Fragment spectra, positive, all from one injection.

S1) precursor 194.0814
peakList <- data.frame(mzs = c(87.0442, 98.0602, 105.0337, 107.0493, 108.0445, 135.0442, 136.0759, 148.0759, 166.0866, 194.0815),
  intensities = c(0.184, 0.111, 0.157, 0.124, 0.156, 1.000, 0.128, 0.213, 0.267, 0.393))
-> Ion formula C10H12NO3+; adduct and structure open. Estimated probability 0.99. Retention 5.9 min.

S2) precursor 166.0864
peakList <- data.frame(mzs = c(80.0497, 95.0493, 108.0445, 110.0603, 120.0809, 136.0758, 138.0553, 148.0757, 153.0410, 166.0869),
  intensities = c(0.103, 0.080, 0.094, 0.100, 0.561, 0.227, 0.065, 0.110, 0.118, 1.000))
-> Ion formula C9H12NO2+; adduct and structure open. Estimated probability 0.99. Retention 5.5 min.

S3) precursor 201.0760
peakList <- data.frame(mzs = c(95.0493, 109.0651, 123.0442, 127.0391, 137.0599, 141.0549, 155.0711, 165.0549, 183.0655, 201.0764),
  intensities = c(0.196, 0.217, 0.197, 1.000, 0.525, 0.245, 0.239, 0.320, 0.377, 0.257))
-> Ion formula C9H13O5+; adduct and structure open. Estimated probability 0.99. Retention 5.8 min.

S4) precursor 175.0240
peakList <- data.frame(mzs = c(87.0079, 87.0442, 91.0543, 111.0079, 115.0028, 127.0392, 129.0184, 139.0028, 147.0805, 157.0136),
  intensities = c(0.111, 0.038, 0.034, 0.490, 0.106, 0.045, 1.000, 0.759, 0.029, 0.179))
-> Fragment formulas: 129.0184 C5H5O4+, 111.0079 C5H3O3+. Ion formula C6H7O6+; adduct and structure open. Estimated probability 1.00. Retention 5.6 min.

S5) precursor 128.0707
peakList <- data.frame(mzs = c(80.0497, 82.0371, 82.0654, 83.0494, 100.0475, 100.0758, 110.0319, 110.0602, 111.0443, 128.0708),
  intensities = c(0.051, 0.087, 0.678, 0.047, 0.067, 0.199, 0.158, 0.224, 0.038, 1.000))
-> Ion formula C6H10NO2+; adduct and structure open. Estimated probability 1.00. Retention 5.7 min.

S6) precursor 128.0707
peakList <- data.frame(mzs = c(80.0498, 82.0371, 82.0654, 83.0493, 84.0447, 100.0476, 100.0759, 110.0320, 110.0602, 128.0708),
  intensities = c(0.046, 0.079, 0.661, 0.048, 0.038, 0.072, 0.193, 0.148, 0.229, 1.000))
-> Peaks explained: 110.0602 C6H8NO+, 100.0759 C5H10NO+, 83.0493 C5H7O+, 82.0654 C5H8N+. Ion formula C6H10NO2+; adduct and structure open. Estimated probability 1.00. Retention 5.9 min.

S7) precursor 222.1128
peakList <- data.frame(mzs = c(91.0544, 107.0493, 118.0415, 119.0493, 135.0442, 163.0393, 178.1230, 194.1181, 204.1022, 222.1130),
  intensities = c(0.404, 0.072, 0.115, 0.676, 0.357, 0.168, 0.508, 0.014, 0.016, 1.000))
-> Ion formula C12H16NO3+; adduct and structure open. Estimated probability 1.00. Retention 5.7 min.

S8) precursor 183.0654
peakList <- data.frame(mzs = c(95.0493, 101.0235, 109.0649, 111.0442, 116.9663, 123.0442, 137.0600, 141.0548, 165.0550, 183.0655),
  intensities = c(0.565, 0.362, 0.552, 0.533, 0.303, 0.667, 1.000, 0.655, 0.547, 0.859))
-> Ion formula C9H11O4+; adduct and structure open. Estimated probability 0.99. Retention 5.5 min.

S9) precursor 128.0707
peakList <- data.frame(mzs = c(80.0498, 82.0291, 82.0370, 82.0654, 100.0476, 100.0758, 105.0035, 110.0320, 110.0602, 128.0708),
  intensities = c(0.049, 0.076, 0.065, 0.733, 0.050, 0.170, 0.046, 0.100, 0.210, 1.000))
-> Ion formula C6H10NO2+; adduct and structure open. Estimated probability 1.00. Retention 5.6 min.

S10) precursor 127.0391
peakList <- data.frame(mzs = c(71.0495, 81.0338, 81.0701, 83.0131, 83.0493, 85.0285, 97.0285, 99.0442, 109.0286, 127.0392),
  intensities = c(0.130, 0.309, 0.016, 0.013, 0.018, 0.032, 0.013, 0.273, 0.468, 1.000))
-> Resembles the [M+H]+ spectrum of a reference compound (Cc1cc(O)c(C)o1, m/z 113.0597); the precursor differs by +O -H2. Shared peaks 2, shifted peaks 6. Ion C6H7O3+, neutral C6H6O3. Most simply CH2 oxidized to a carbonyl, position undetermined. The scaffold is a hypothesis. Retention 5.6 min.

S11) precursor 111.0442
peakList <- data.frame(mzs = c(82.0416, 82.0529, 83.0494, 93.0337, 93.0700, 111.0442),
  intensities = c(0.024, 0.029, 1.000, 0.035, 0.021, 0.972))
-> Ion formula C6H7O2+; adduct and structure open. Estimated probability 1.00. Retention 5.8 min.

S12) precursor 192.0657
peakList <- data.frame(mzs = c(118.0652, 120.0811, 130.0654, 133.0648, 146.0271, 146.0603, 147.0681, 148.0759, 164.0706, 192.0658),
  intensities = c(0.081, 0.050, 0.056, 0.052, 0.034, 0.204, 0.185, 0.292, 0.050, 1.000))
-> Ion formula C10H10NO3+; adduct and structure open. Estimated probability 0.99. Retention 5.8 min.

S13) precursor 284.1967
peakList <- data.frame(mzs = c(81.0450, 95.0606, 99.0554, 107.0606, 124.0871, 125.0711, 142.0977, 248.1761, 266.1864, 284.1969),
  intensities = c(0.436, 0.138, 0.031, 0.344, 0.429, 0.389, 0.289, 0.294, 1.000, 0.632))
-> Ion C14H26N3O3+, likely [M+H]+ of C14H25N3O3; structure open. Estimated probability 1.00. Retention 5.9 min.
Structure candidates for C14H25N3O3 [M+H]+, most likely first: CCCCCC(O)CC(=O)NC(CO)Cc1cnc[nH]1 (in silico): 7% | CCC(O)CCCCC(=O)NC(CO)Cc1cnc[nH]1 (in silico): 3% | O=C(CCCCCCCO)NC(CO)Cc1cnc[nH]1 (in silico): 3% | not listed: 87%

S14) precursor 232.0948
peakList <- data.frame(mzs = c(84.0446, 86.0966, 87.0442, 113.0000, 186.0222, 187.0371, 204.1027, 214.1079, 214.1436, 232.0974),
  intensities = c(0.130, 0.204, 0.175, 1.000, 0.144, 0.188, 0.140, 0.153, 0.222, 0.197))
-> Ion formula C11H15NNaO3+; adduct and structure open. Another ion of the same compound would help confirm this. Estimated probability 0.94. Retention 5.7 min.

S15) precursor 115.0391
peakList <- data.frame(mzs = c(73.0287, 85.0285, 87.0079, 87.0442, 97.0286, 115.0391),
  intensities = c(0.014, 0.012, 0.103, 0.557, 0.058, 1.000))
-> Peaks explained: 97.0286 C5H5O2+, 87.0442 C4H7O2+, 87.0079 C3H3O3+. Ion formula C5H7O3+; adduct and structure open. Estimated probability 1.00. Retention 5.8 min.

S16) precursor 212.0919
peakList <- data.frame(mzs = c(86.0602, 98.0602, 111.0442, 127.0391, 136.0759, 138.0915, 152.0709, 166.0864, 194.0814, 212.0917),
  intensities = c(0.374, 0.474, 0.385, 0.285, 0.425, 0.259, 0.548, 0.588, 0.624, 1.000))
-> Ion formula C10H14NO4+; adduct and structure open. Estimated probability 0.99. Retention 5.8 min.

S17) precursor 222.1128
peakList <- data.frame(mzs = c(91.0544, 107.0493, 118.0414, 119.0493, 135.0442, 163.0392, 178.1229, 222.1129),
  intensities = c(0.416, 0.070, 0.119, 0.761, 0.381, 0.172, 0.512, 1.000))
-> Ion formula C12H16NO3+; adduct and structure open. Estimated probability 1.00. Retention 5.6 min.

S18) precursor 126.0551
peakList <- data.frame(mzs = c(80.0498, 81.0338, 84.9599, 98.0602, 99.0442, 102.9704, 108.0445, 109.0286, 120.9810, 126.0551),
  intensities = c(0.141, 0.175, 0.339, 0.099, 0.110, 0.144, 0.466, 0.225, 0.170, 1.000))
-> Main product ions: 109.0286 C6H5O2+, 108.0445 C6H6NO+, 81.0338 C5H5O+, 80.0498 C5H6N+. Ion C6H8NO2+, likely [M+H]+ of C6H7NO2; structure open. Estimated probability 0.93. Retention 5.9 min.
Structure candidates for C6H7NO2 [M+H]+, most likely first: 4-aminobenzene-1,3-diol, Nc1ccc(O)cc1O: 7% | 4-Aminocatechol, Nc1ccc(O)c(O)c1: 7% | 3-aminobenzene-1,2-diol, Nc1cccc(O)c1O: 7% | 2-aminobenzene-1,3-diol, Nc1c(O)cccc1O: 5% | aminohydroquinone, Nc1cc(O)ccc1O: 4% | not listed: 70%

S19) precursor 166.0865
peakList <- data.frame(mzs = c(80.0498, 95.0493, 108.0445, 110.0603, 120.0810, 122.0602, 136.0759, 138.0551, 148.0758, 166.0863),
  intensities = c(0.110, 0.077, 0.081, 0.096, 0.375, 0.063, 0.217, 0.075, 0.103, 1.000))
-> Peaks explained: 136.0759 C8H10NO+, 120.0810 C8H10N+, 80.0498 C5H6N+. Ion formula C9H12NO2+; adduct and structure open. Estimated probability 0.99. Retention 5.8 min.

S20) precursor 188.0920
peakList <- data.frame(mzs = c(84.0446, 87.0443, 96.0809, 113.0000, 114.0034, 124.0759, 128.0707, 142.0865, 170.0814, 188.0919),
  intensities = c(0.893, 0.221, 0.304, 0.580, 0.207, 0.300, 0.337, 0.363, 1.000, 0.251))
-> Ion formula C8H14NO4+; adduct and structure open. Estimated probability 0.99. Retention 5.6 min.

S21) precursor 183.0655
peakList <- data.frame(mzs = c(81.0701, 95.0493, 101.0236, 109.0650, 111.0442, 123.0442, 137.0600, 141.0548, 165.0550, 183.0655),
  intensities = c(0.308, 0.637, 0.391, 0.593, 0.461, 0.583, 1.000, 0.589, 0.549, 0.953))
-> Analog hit: 2-(hydroxymethyl)benzoic acid | O=C(O)c1ccccc1CO | [M+H]+ | delta +30.0106 | +CH2O. (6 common, 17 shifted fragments) That gives C9H10O4 ([M+H]+). The scaffold is a hypothesis. Retention 5.8 min.

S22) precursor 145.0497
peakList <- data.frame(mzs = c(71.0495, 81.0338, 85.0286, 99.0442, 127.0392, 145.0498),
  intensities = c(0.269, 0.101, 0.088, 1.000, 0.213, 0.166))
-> Ion formula C6H9O4+; adduct and structure open. Estimated probability 1.00. Retention 5.7 min.

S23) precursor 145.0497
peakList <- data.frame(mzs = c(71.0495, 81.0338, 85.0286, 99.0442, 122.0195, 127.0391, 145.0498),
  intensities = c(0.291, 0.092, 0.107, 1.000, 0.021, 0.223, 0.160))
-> Ion formula C6H9O4+; adduct and structure open. Estimated probability 1.00. Retention 5.6 min.

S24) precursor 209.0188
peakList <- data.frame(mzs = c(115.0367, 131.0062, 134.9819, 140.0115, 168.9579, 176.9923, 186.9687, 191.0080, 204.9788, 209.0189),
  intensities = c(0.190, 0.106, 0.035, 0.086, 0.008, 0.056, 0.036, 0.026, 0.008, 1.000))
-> Ion C4H11NaO6P+, likely [M+Na]+ of C4H11O6P; structure open. Estimated probability 0.92. Retention 5.7 min.
Structure candidates for C4H11O6P [M+Na]+, most likely first: 2,3-dihydroxypropyl methyl hydrogen phosphate, COP(=O)(O)OCC(O)CO: 41% | 1,3-dihydroxypropan-2-yl methyl hydrogen phosphate, COP(=O)(O)OC(CO)CO: 26% | not listed: 33%

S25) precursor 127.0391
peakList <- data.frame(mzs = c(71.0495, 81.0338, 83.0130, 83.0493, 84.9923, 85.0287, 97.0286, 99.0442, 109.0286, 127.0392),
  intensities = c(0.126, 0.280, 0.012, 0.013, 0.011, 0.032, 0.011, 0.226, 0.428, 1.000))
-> Main product ions: 109.0286 C6H5O2+, 99.0442 C5H7O2+, 81.0338 C5H5O+, 71.0495 C4H7O+. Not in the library, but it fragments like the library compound (Cc1cc(O)c(C)o1) offset by +13.9793 = +O -H2. (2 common, 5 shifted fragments) That gives C6H6O3 ([M+H]+). Probably CH2 oxidized to a carbonyl; the site is not known. The link is tentative. Retention 5.9 min.

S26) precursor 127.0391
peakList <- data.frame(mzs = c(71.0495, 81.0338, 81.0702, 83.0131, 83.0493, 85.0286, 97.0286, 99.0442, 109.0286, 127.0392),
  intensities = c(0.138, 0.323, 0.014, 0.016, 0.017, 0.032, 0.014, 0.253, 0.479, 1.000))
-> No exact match. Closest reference: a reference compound, Cc1cc(O)c(C)o1 ([M+H]+ 113.0597), shifted by +13.9793 (+O -H2). 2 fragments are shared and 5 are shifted. So [M+H]+ of C6H6O3. Likely change: CH2 oxidized to a carbonyl. The scaffold is a hypothesis. Co-elutes with S22, which gives this ion as a fragment: possibly formed in the source. Retention 5.7 min.

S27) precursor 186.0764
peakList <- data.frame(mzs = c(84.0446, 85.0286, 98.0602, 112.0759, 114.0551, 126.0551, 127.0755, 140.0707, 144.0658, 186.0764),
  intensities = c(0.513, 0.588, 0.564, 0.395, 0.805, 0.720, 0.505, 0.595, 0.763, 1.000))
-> Ion formula C8H12NO4+; adduct and structure open. Estimated probability 1.00. Retention 5.8 min.

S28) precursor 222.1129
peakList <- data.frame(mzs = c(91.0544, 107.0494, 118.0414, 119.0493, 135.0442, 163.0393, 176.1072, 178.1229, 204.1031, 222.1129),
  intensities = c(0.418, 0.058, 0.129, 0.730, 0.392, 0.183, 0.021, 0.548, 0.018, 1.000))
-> Ion formula C12H16NO3+; adduct and structure open. Estimated probability 1.00. Retention 5.9 min.

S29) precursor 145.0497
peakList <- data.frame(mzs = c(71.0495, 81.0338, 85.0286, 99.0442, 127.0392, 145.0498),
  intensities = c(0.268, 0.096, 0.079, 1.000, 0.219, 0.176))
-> Assigned ions: 127.0392 C6H7O3+, 99.0442 C5H7O2+, 71.0495 C4H7O+. Ion formula C6H9O4+; adduct and structure open. Estimated probability 1.00. Retention 5.9 min.

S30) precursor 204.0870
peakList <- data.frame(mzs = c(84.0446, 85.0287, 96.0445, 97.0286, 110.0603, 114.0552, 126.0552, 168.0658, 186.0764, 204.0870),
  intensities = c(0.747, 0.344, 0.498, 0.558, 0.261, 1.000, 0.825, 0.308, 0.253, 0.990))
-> Assigned ions: 126.0552 C6H8NO2+, 114.0552 C5H8NO2+, 97.0286 C5H5O2+, 84.0446 C4H6NO+. Ion formula C8H14NO5+; adduct and structure open. Estimated probability 1.00. Retention 5.8 min.

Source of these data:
Sample origin: Solanum lycopersicum
Mass spectrometer: Q Exactive
Preparation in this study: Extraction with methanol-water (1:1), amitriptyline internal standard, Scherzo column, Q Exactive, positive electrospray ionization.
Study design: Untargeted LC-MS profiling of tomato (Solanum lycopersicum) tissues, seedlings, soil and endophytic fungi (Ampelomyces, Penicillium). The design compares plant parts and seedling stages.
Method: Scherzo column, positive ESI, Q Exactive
Material: Mesocarp
Extract: methanol-water (1:1)
Dataset: Tomato Endophyte Positive Mode
Tags: Tomato, Endophyte
MassIVE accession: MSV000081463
